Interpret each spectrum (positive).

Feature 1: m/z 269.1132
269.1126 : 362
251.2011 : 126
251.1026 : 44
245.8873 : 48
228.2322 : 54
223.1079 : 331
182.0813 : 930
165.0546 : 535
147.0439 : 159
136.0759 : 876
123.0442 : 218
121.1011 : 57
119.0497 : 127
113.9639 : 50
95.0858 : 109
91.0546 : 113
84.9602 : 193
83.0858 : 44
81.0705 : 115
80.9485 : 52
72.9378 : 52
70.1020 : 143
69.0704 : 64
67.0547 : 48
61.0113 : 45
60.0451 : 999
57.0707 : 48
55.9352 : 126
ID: C12H16N2O5, [M+H]+: Ser-Tyr or an isomer (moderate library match). C(=O)(O)C(Cc1ccc(O)cc1)NC(=O)C(N)CO. Belongs to Carboxylic acids and derivatives. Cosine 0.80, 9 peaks. Eluted at 36 s.
Annotated peaks: 269.1126 C12H17N2O5+ precursor; 251.1026 C12H15N2O4+ (loss of H2O); 223.1079 C11H15N2O3+ (loss of CH2O2); 182.0813 C9H12NO3+ (loss of C3H5NO2); 165.0546 C9H9O3+; 147.0439 C9H7O2+; 136.0759 C8H10NO+; 123.0442 C7H7O2+; 119.0497 C8H7O+; 60.0451 C2H6NO+

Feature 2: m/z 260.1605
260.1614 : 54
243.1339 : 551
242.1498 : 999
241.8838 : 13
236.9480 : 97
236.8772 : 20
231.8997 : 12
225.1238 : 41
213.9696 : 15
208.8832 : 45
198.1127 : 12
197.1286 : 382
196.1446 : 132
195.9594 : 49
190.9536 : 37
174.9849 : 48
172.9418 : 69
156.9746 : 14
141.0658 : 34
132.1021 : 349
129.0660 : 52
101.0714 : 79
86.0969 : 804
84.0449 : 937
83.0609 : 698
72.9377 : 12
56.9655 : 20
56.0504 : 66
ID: C11H22N3O4+; most likely C11H21N3O4 as [M+H]+. No structure assigned. Class: Carboxylic acids and derivatives. Eluted at 49 s.
Ranked candidates for C11H21N3O4 [M+H]+: Gln-Ile, CCC(C)C(NC(=O)C(N)CCC(N)=O)C(=O)O 10%; Gln-Leu, CC(C)CC(NC(=O)C(N)CCC(N)=O)C(=O)O 6%; none of these 84%
Annotated peaks: 260.1614 C11H22N3O4+ precursor; 243.1339 C11H19N2O4+ (loss of NH3); 242.1498 C11H20N3O3+ (loss of H2O); 225.1238 C11H17N2O3+ (loss of H2O + NH3); 197.1286 C10H17N2O2+ (loss of CH5NO2); 196.1446 C10H18N3O+ (loss of CH2O2 + H2O); 132.1021 C6H14NO2+; 129.0660 C5H9N2O2+; 101.0714 C4H9N2O+; 86.0969 C5H12N+; 84.0449 C4H6NO+; 83.0609 C4H7N2+; 56.0504 C3H6N+

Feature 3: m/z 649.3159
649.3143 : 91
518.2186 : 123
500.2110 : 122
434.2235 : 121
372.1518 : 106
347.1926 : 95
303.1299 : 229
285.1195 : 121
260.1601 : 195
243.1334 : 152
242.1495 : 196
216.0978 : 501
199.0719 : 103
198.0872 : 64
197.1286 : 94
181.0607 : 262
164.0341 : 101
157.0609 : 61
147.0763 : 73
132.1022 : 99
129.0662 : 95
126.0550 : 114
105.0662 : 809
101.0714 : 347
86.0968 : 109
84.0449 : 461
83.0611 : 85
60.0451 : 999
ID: C25H45N8O12+; most likely C25H44N8O12 as [M+H]+. No structure assigned. Class: Carboxylic acids and derivatives. Eluted at 65 s.
Ranked candidates for C25H44N8O12 [M+H]+: CC(C)CC(NC(=O)C(CCC(N)=O)NC(=O)C(CO)NC(=O)C(CO)NC(=O)C(CCC(N)=O)NC(=O)C(N)CO)C(=O)O (in silico) 17%; none of these 83%
Annotated peaks: 649.3143 C25H45N8O12+ precursor; 500.2110 C19H30N7O9+; 347.1926 C14H27N4O6+; 243.1334 C9H17N5O3+•; 216.0978 C8H14N3O4+; 199.0719 C8H11N2O4+; 198.0872 C8H12N3O3+; 197.1286 C10H17N2O2+; 181.0607 C8H9N2O3+; 164.0341 C8H6NO3+; 157.0609 C6H9N2O3+; 147.0763 C5H11N2O3+; 132.1022 C6H14NO2+; 129.0662 C5H9N2O2+; 126.0550 C6H8NO2+; 105.0662 C3H9N2O2+; 101.0714 C4H9N2O+; 86.0968 C5H12N+; 84.0449 C4H6NO+; 83.0611 C4H7N2+; 60.0451 C2H6NO+

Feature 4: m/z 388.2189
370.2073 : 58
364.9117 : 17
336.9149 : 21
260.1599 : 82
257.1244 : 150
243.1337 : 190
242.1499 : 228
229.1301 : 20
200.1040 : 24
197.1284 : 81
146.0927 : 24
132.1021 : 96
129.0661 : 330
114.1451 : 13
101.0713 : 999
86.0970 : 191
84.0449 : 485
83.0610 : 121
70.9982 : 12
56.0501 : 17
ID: C16H30N5O6+; most likely C16H29N5O6 as [M+H]+. No structure assigned. Eluted at 85 s.
Annotated peaks: 257.1244 C10H17N4O4+; 243.1337 C11H19N2O4+; 242.1499 C11H20N3O3+; 197.1284 C10H17N2O2+; 132.1021 C6H14NO2+; 129.0661 C5H9N2O2+; 101.0713 C4H9N2O+; 86.0970 C5H12N+; 84.0449 C4H6NO+; 83.0610 C4H7N2+

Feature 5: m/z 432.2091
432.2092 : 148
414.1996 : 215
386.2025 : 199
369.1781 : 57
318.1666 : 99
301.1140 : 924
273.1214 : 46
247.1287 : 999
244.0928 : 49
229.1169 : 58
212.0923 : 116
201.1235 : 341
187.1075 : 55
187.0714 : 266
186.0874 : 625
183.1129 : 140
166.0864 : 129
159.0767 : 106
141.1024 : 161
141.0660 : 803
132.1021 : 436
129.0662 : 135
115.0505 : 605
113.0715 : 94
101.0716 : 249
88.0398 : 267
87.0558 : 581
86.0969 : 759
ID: C17H30N5O8+; most likely C17H29N5O8 as [M+H]+. No structure assigned. Class: Polypeptides. Eluted at 87 s.
Annotated peaks: 432.2092 C17H30N5O8+ precursor; 414.1996 C17H28N5O7+ (loss of H2O); 369.1781 C16H25N4O6+ (loss of CH5NO2); 318.1666 C13H24N3O6+; 301.1140 C11H17N4O6+; 247.1287 C10H19N2O5+; 244.0928 C9H14N3O5+; 212.0923 C10H14NO4+; 201.1235 C9H17N2O3+; 187.1075 C8H15N2O3+; 187.0714 C7H11N2O4+; 186.0874 C7H12N3O3+; 183.1129 C9H15N2O2+; 166.0864 C9H12NO2+; 159.0767 C6H11N2O3+; 141.1024 C7H13N2O+; 141.0660 C6H9N2O2+; 132.1021 C6H14NO2+; 129.0662 C5H9N2O2+; 115.0505 C4H7N2O2+; 113.0715 C5H9N2O+; 101.0716 C4H9N2O+; 88.0398 C3H6NO2+; 87.0558 C3H7N2O+; 86.0969 C5H12N+

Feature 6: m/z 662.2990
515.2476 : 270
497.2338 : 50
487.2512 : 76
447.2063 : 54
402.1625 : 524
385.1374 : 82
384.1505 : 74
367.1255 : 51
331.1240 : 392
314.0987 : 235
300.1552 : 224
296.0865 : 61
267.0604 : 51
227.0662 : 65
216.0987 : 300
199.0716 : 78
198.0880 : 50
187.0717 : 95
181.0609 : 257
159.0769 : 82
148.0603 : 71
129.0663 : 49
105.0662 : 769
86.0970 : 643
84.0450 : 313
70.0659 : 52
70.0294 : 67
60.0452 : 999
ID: C26H44N7O13+; most likely C26H43N7O13 as [M+H]+. No structure assigned. Eluted at 90 s.
Annotated peaks: 447.2063 C13H31N6O11+; 385.1374 C15H21N4O8+; 384.1505 C14H26NO11+; 227.0662 C9H11N2O5+; 216.0987 C8H14N3O4+; 199.0716 C8H11N2O4+; 198.0880 C8H12N3O3+; 187.0717 C7H11N2O4+; 181.0609 C8H9N2O3+; 159.0769 C6H11N2O3+; 148.0603 C5H10NO4+; 129.0663 C5H9N2O2+; 105.0662 C3H9N2O2+; 86.0970 C5H12N+; 84.0450 C4H6NO+; 70.0659 C4H8N+; 70.0294 C3H4NO+; 60.0452 C2H6NO+

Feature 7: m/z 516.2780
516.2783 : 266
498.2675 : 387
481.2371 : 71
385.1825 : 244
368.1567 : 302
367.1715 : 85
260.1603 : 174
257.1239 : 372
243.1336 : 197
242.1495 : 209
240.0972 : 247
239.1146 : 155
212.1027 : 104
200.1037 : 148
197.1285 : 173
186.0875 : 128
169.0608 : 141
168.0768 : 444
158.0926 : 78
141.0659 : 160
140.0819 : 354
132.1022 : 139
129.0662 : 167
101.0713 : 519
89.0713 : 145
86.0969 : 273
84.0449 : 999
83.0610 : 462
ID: C21H38N7O8+; most likely C21H37N7O8 as [M+H]+. No structure assigned. Eluted at 108 s.
Ranked candidates for C21H37N7O8 [M+H]+: CC(C)CC(NC(=O)C(CCC(N)=O)NC(=O)C(C)NC(=O)CNC(=O)C(N)CCC(N)=O)C(=O)O (in silico) 10%; CC(C)CC(NC(=O)C(CCC(N)=O)NC(=O)C(C)NC(=O)C(CCC(N)=O)NC(=O)CN)C(=O)O (in silico) 4%; none of these 86%
Annotated peaks: 516.2783 C21H38N7O8+ precursor; 498.2675 C21H36N7O7+ (loss of H2O); 385.1825 C15H25N6O6+; 368.1567 C15H22N5O6+; 260.1603 C11H22N3O4+; 257.1239 C9H21O8+; 240.0972 C8H12N6O3+•; 239.1146 C10H15N4O3+; 212.1027 C9H14N3O3+; 200.1037 C8H14N3O3+; 197.1285 C10H17N2O2+; 186.0875 C7H12N3O3+; 169.0608 C7H9N2O3+; 168.0768 C7H10N3O2+; 158.0926 C6H12N3O2+; 141.0659 C6H9N2O2+; 140.0819 C6H10N3O+; 132.1022 C6H14NO2+; 129.0662 C5H9N2O2+; 101.0713 C4H9N2O+; 89.0713 C3H9N2O+; 86.0969 C5H12N+; 84.0449 C4H6NO+; 83.0610 C4H7N2+

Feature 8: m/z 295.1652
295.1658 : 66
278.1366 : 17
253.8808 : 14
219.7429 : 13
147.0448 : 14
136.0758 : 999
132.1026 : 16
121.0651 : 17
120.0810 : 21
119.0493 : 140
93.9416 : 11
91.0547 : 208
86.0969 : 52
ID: [M+H]+ of C15H22N2O4: H-Tyr-Leu-OH, CC(C)CC(NC(=O)C(N)Cc1ccc(O)cc1)C(=O)O, or an isomer much like it. Class: Carboxylic acids and derivatives. Eluted at 147 s.
Ranked candidates for C15H22N2O4 [M+H]+: H-Tyr-Leu-OH, CC(C)CC(NC(=O)C(N)Cc1ccc(O)cc1)C(=O)O 40%; H-Tyr-Ile-OH, CCC(C)C(NC(=O)C(N)Cc1ccc(O)cc1)C(=O)O 9%; none of these 51%
Annotated peaks: 295.1658 C15H23N2O4+ precursor; 136.0758 C8H10NO+; 119.0493 C8H7O+; 91.0547 C7H7+; 86.0969 C5H12N+

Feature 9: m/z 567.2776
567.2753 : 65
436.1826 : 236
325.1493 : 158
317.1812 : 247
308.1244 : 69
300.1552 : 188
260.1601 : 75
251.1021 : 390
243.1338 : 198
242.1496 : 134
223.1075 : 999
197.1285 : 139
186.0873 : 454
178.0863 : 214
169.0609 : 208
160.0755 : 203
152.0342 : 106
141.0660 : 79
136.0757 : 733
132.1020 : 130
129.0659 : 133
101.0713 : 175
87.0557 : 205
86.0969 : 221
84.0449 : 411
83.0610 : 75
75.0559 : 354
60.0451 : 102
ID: C25H39N6O9+; most likely C25H38N6O9 as [M+H]+. No structure assigned. Class: Polypeptides. Eluted at 173 s.
Ranked candidates for C25H38N6O9 [M+H]+: CC(C)CC(NC(=O)C(CCC(N)=O)NC(=O)CNC(=O)C(Cc1ccc(O)cc1)NC(=O)C(N)CO)C(=O)O (in silico) 16%; none of these 84%
Annotated peaks: 567.2753 C25H39N6O9+ precursor; 436.1826 C19H26N5O7+; 325.1493 C13H25O9+; 308.1244 C14H18N3O5+; 251.1021 C10H13N5O3+•; 243.1338 C11H19N2O4+; 223.1075 C11H15N2O3+; 197.1285 C10H17N2O2+; 186.0873 C7H12N3O3+; 178.0863 C10H12NO2+; 169.0609 C7H9N2O3+; 160.0755 C10H10NO+; 152.0342 C7H6NO3+; 141.0660 C6H9N2O2+; 136.0757 C8H10NO+; 132.1020 C6H14NO2+; 129.0659 C5H9N2O2+; 101.0713 C4H9N2O+; 87.0557 C3H7N2O+; 86.0969 C5H12N+; 84.0449 C4H6NO+; 83.0610 C4H7N2+; 75.0559 C2H7N2O+; 60.0451 C2H6NO+

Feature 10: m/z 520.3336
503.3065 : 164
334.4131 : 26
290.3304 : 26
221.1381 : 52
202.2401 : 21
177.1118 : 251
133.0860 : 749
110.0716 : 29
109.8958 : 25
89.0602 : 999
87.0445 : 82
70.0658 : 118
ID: Ion formula C22H50NO12+; adduct and structure open. Class: Organooxygen compounds. Eluted at 203 s.
Annotated peaks: 503.3065 C22H47O12+ (loss of NH3); 221.1381 C10H21O5+; 177.1118 C8H17O4+; 133.0860 C6H13O3+; 89.0602 C4H9O2+; 87.0445 C4H7O2+

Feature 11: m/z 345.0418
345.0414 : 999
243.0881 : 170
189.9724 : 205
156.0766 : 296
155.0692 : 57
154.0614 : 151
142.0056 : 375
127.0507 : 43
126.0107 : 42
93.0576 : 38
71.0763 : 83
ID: C12H14ClN4O4S+; most likely C12H13ClN4O4S as [M+H]+. No structure assigned. Class: Benzene and substituted derivatives. Eluted at 294 s.
Ranked candidates for C12H13ClN4O4S [M+H]+: COc1cc(NS(=O)(=O)c2ccc(N)c(Cl)c2)nc(OC)n1 (in silico) 19%; COc1cc(OC)nc(NS(=O)(=O)c2ccc(N)c(Cl)c2)n1 (in silico) 3%; none of these 78%
Annotated peaks: 345.0414 C12H14ClN4O4S+ precursor; 243.0881 C12H11N4O2+; 189.9724 C6H5ClNO2S+; 156.0766 C6H10N3O2+; 154.0614 C6H8N3O2+; 142.0056 C6H5ClNO+; 127.0507 C5H7N2O2+; 126.0107 C6H5ClN+; 93.0576 C6H7N+•

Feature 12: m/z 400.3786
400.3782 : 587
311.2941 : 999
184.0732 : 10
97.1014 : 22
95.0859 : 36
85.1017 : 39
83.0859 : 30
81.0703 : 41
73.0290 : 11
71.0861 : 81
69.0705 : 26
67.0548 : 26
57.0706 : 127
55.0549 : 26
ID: C24H50NO3+; most likely C24H50NO3 as [M]+. No structure assigned. Eluted at 431 s.
Ranked candidates for C24H50NO3 [M]+: 2-hydroxyethyl-dimethyl-(2-octadecanoyloxyethyl)azanium, CCCCCCCCCCCCCCCCCC(=O)OCC[N+](C)(C)CCO 49%; none of these 51%
Annotated peaks: 400.3782 C24H50NO3+ precursor; 311.2941 C20H39O2+ (loss of C4H11NO); 81.0703 C6H9+; 71.0861 C5H11+; 57.0706 C4H9+

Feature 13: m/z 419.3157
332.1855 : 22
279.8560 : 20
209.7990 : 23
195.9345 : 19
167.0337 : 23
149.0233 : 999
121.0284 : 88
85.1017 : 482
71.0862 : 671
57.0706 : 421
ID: Putatively Diisononyl phthalate (C26H42O4, [M+H]+): CC(C)CCCCCCOC(=O)c1ccccc1C(=O)OCCCCCCC(C)C The spectrum does not separate it from Maxacalcitol (C=C1C(=CC=C2CCCC3(C)C2CCC3C(C)OCCC(C)(C)O)CC(O)CC1O). Belongs to Benzenoids / Benzene and substituted derivatives. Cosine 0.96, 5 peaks. Eluted at 578 s.
Annotated peaks: 149.0233 C8H5O3+; 121.0284 C7H5O2+; 85.1017 C6H13+; 71.0862 C5H11+; 57.0706 C4H9+

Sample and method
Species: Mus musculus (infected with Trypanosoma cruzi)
Instrument: Q Exactive
Method: polar C18, positive mode, Q Exactive
Health: acute Chagas disease
Extract: methanol (100%)
Treatment: carnitine
Latitude and longitude as deposited: 35.19 N, 97.44 W
Material: blood plasma
Project: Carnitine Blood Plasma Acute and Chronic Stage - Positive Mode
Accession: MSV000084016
